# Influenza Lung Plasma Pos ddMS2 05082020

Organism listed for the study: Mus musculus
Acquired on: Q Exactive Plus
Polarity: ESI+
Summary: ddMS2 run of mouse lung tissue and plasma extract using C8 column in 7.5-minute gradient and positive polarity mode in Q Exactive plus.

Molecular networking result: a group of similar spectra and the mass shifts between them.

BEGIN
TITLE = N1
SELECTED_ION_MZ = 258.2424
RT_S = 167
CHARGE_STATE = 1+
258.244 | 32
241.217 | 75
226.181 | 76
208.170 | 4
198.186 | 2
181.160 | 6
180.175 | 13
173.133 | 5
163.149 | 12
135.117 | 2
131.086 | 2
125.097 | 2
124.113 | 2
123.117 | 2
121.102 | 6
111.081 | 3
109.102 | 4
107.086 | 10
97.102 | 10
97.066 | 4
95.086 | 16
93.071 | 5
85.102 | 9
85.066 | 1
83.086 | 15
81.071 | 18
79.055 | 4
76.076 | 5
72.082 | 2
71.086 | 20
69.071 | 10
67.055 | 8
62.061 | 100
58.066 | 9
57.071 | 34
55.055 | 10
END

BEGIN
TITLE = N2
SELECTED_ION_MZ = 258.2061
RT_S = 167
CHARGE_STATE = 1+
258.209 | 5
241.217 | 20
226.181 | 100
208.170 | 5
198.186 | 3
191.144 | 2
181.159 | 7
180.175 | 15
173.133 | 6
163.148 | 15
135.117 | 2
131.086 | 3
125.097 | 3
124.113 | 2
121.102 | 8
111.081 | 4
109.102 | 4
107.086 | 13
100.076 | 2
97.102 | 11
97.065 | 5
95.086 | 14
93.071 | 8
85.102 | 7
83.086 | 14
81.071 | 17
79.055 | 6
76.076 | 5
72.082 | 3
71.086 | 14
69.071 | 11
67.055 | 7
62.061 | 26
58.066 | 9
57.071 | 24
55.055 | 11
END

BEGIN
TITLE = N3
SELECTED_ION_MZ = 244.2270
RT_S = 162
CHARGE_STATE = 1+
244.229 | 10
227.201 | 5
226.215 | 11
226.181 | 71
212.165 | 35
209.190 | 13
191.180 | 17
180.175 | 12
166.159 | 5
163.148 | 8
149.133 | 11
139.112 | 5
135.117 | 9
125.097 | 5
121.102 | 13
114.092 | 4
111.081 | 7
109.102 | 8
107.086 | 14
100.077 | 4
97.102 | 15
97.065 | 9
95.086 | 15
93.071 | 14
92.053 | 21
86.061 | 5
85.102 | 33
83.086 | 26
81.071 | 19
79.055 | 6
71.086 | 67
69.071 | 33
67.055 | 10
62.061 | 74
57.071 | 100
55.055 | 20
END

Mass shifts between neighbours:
N2 - N3: 13.979 (+O -H2)
N1 - N3: 14.015 (+CH2)

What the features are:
N3: Fragments: 62.061 C2H8NO+, 57.071 C4H9+. [M+H]+ of NAE 12:0, C14H29NO2 (rule-based lipid annotation).
N2: Ion formula C14H28NO3+; adduct and structure open.
N1: Lipid: NAE 13:0 (C15H31NO2, [M+H]+).
